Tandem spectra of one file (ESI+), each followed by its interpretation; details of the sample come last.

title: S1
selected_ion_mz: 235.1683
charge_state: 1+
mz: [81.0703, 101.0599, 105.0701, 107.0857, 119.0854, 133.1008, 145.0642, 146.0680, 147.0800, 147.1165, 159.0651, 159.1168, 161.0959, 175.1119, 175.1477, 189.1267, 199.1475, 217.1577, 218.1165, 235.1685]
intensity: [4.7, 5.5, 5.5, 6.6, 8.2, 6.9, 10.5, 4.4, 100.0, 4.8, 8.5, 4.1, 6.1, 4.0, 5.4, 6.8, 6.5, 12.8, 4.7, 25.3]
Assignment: Main product ions: 217.1577 C15H21O+, 147.0800 C10H11O+. The ion is C15H23O2+. Confidence 1.00. tR 499 s.

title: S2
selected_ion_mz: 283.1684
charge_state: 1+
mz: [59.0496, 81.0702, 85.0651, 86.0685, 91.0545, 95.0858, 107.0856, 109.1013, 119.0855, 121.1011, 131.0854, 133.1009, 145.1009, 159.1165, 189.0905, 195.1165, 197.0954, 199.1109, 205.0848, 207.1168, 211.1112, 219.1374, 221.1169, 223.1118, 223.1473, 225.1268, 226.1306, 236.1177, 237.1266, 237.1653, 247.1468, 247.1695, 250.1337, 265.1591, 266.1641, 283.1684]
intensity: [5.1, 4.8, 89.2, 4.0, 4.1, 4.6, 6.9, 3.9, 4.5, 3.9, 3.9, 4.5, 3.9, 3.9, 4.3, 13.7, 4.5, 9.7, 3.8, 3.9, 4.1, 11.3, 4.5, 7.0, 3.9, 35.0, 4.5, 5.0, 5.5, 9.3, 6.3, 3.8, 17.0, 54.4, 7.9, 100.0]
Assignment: The ion is C19H23O2+. Confidence 0.99. tR 507 s.

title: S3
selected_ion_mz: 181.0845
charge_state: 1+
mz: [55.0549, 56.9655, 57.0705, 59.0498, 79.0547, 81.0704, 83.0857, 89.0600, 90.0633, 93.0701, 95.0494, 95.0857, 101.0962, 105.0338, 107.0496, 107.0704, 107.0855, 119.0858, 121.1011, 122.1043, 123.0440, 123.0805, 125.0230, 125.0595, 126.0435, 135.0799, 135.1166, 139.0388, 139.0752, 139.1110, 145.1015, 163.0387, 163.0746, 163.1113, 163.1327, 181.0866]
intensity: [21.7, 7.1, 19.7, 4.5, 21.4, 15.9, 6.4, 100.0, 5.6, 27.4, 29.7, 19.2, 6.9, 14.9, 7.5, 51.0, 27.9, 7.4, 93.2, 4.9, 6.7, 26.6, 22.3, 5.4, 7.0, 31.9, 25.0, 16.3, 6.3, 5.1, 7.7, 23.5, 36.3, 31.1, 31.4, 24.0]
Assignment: C10H13O3+; most likely C10H12O3 as [M+H]+. No structure assigned. Confidence 0.95. tR 500 s.

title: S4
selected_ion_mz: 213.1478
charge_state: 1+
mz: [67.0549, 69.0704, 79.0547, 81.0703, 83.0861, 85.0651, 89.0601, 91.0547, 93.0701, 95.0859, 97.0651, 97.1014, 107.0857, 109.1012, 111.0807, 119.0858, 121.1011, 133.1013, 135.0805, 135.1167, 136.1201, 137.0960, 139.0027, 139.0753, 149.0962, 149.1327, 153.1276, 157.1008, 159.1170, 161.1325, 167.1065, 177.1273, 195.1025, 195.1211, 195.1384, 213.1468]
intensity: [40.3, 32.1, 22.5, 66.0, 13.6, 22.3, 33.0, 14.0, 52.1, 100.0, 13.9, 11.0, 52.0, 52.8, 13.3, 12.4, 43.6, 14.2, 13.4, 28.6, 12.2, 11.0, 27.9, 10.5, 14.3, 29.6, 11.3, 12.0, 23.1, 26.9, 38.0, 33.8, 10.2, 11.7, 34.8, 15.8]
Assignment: C12H21O3+; most likely C12H20O3 as [M+H]+. No structure assigned. Confidence 0.95. tR 507 s.

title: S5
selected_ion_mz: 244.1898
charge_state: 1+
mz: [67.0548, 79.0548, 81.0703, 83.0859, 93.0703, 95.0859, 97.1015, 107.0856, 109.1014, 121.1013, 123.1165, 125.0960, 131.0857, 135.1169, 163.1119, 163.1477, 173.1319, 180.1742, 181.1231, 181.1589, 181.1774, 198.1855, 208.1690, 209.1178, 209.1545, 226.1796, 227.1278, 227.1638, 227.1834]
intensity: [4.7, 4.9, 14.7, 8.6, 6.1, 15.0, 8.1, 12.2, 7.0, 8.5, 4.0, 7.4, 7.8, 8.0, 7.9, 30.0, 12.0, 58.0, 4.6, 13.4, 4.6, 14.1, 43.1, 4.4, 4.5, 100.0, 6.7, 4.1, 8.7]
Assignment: Assigned ions: 226.1796 C13H24NO2+, 208.1690 C13H22NO+, 180.1742 C12H22N+, 163.1477 C12H19+. C13H26NO3+; most likely C13H25NO3 as [M+H]+. No structure assigned. Likely class: Fatty Acyls. Confidence 0.97. tR 507 s.
Candidates for C13H25NO3 [M+H]+, with the chance of each: 13-amino-13-oxotridecanoic acid, NC(=O)CCCCCCCCCCCC(=O)O (in silico) (21%); none of these (79%)

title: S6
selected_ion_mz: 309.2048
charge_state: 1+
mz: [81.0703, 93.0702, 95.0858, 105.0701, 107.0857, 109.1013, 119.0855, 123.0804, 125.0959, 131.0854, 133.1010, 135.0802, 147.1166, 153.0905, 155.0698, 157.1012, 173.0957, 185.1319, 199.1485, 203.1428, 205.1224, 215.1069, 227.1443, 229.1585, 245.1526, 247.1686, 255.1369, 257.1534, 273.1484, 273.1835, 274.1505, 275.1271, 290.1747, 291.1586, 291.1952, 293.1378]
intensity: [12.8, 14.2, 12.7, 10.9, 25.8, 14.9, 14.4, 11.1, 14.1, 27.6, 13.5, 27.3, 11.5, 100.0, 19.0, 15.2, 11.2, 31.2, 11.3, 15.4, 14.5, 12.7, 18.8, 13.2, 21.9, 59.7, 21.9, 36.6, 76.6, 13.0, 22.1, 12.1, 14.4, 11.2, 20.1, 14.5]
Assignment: Fragment formulas: 257.1534 C17H21O2+, 247.1686 C16H23O2+, 153.0905 C9H13O2+, 135.0802 C9H11O+, 131.0854 C10H11+, 107.0857 C8H11+. The ion is C18H29O4+. Confidence 0.93. tR 506 s.

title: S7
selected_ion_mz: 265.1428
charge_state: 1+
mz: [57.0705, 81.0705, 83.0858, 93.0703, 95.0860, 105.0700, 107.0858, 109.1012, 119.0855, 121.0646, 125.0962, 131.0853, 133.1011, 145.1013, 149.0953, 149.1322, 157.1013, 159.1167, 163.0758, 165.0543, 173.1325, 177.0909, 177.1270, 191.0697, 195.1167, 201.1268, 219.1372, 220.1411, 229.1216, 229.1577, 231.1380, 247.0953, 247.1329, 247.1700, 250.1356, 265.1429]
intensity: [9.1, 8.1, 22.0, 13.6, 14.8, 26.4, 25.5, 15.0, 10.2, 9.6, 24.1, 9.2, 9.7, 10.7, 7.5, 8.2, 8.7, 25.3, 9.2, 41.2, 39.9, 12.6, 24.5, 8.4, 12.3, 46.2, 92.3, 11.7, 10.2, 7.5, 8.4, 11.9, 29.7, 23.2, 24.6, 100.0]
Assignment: The ion is C15H21O4+. Confidence 1.00. tR 507 s.

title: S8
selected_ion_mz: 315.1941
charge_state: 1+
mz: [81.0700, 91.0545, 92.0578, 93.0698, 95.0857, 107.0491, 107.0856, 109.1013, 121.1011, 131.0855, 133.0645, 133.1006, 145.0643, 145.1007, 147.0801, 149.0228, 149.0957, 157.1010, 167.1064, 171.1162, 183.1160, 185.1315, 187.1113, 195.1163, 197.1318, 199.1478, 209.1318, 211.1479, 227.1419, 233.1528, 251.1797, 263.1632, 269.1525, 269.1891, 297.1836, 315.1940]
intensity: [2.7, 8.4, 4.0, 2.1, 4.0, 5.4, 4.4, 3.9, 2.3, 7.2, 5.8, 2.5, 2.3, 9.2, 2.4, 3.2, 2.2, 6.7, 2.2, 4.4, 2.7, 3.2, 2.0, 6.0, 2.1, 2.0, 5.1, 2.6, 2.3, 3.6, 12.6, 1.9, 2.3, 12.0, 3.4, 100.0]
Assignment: Fragments: 269.1891 C19H25O+, 251.1797 C19H23+, 157.1010 C12H13+, 145.1007 C11H13+, 131.0855 C10H11+, 91.0545 C7H7+. The ion is C20H27O3+. Possibly formed in the source. Confidence 1.00. tR 501 s.

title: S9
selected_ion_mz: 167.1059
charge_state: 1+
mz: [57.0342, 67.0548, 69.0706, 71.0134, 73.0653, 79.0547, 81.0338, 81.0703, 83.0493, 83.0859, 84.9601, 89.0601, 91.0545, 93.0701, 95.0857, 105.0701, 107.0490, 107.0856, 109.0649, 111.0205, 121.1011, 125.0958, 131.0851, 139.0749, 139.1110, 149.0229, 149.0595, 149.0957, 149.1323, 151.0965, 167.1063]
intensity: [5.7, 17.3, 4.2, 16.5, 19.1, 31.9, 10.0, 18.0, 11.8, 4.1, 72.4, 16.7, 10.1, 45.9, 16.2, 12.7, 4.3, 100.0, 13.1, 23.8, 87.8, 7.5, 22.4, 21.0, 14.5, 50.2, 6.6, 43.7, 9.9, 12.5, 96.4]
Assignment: Fragments: 121.1011 C9H13+, 107.0856 C8H11+. The ion is C10H15O2+. Confidence 0.98. Co-elutes with S4, which gives this ion as a fragment: possibly formed in the source. tR 506 s.

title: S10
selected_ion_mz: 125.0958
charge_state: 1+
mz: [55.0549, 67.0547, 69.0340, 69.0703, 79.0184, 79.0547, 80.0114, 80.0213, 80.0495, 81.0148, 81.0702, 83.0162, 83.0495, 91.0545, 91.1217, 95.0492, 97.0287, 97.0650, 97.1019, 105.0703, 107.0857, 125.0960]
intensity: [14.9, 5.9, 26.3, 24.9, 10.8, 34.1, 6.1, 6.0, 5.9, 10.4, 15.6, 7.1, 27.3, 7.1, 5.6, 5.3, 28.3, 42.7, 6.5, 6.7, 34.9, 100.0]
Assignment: Fragment formulas: 107.0857 C8H11+, 97.0650 C6H9O+. The ion is C8H13O+. Confidence 1.00. tR 498 s.

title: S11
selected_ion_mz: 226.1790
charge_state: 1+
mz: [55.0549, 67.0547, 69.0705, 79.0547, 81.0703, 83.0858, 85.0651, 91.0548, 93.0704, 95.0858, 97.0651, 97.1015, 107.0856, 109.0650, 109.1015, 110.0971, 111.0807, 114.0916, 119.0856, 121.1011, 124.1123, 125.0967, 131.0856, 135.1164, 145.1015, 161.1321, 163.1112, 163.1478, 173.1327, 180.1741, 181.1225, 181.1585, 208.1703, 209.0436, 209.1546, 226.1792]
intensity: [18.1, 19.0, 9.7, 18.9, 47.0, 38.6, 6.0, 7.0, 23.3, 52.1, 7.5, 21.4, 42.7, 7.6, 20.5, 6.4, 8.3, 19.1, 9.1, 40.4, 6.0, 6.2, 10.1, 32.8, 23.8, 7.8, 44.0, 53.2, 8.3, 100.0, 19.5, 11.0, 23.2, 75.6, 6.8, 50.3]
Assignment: Fragments: 180.1741 C12H22N+, 163.1478 C12H19+, 95.0858 C7H11+. The ion is C13H24NO2+. Confidence 0.97. tR 506 s.

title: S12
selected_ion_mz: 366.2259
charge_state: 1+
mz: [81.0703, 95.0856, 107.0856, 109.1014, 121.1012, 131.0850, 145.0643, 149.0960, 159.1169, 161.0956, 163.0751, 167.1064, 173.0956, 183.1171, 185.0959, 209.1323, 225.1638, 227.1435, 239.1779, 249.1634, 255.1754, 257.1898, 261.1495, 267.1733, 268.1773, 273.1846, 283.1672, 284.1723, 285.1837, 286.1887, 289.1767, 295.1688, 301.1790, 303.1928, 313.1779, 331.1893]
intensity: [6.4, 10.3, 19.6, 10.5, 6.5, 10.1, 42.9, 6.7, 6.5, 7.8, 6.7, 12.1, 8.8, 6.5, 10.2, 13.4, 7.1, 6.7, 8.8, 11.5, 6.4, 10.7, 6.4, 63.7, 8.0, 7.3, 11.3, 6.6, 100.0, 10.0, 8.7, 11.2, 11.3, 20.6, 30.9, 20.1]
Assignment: Main product ions: 331.1893 C20H27O4+, 285.1837 C19H25O2+, 267.1733 C19H23O+, 167.1064 C10H15O2+, 145.0643 C10H9O+, 107.0856 C8H11+. C20H32NO5+; most likely C20H28O5 as [M+NH4]+. No structure assigned. Confidence 0.99. tR 505 s.

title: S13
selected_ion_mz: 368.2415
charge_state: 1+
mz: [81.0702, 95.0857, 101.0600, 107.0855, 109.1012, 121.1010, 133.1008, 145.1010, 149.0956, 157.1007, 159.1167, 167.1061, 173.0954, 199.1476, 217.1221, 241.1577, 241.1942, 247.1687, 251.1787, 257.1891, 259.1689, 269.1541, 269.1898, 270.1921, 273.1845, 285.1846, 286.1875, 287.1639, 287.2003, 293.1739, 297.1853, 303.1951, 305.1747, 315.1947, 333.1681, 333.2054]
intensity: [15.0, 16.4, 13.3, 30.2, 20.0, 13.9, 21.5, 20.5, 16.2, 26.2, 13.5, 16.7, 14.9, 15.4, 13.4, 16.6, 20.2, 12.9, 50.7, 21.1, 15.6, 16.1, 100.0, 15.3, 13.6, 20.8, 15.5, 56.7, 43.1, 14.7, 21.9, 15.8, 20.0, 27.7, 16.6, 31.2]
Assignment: C20H34NO5+; most likely C20H30O5 as [M+NH4]+. No structure assigned. Confidence 0.90. tR 502 s.

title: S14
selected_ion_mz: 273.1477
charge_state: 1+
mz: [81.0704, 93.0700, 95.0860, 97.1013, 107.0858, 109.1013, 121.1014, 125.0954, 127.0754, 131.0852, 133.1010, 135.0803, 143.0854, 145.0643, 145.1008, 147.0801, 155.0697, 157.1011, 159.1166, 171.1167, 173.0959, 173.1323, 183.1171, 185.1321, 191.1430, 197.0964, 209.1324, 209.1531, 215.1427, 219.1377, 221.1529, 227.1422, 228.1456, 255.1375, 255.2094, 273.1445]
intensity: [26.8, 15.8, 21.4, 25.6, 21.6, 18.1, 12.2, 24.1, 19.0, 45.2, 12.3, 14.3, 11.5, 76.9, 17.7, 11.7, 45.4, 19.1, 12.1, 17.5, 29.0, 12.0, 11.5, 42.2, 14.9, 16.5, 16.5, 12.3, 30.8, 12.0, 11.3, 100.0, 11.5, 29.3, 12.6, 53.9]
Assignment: Unknown. tR 508 s.

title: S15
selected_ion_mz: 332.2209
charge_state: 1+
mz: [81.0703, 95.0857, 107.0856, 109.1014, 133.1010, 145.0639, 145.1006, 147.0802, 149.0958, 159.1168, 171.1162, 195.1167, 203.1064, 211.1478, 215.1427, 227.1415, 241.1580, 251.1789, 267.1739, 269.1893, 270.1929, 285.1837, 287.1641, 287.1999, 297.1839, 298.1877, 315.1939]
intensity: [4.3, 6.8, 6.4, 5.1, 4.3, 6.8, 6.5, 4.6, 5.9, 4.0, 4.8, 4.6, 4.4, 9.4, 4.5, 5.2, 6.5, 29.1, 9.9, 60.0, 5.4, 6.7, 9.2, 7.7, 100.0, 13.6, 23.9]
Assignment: Main product ions: 297.1839 C20H25O2+, 269.1893 C19H25O+, 251.1789 C19H23+. The ion is C20H30NO3+. Confidence 1.00. tR 508 s.

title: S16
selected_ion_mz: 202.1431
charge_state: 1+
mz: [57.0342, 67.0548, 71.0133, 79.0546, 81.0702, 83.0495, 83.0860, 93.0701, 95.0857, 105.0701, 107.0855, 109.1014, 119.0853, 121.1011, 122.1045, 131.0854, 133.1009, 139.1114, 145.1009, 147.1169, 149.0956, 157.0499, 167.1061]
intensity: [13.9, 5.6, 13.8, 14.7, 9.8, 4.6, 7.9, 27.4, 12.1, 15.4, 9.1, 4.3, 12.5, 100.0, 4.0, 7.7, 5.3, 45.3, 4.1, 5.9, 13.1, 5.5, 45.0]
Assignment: C10H20NO3+; most likely C10H16O3 as [M+NH4]+. No structure assigned. Confidence 0.99. tR 502 s.

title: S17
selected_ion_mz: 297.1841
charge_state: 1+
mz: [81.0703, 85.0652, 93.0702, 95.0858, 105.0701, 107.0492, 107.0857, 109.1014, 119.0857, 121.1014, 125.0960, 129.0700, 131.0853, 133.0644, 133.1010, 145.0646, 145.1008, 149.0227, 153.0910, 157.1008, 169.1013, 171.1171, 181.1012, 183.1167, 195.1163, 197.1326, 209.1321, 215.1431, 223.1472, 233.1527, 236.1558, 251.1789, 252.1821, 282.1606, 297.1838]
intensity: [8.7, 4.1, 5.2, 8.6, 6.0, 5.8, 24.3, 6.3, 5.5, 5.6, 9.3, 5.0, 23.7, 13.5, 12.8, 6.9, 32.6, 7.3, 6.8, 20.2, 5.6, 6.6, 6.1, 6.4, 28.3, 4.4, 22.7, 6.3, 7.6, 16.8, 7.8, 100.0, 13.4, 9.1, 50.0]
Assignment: The ion is C20H25O2+. Possibly formed in the source. Confidence 1.00. tR 504 s.

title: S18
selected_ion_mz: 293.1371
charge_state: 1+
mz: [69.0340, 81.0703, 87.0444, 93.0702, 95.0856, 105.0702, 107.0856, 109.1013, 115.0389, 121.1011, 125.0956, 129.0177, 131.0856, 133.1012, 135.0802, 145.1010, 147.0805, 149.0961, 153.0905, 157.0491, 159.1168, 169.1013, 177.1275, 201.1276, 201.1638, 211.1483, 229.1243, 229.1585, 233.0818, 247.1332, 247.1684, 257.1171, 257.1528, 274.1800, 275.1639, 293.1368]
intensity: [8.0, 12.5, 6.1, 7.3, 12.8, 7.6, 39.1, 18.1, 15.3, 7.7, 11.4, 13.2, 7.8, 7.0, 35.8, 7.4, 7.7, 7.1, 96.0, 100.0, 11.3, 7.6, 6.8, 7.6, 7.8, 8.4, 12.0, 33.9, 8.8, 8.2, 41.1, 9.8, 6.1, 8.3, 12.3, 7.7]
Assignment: The ion is C16H21O5+. Confidence 0.94. tR 507 s.

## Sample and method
The study covers: Bacteria, Fungi
Mass spectrometer: Q Exactive Plus
Setting: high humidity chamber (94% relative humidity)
Material: building material coupon swab
Project: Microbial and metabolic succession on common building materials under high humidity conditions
Tags: metabolomics, built environment
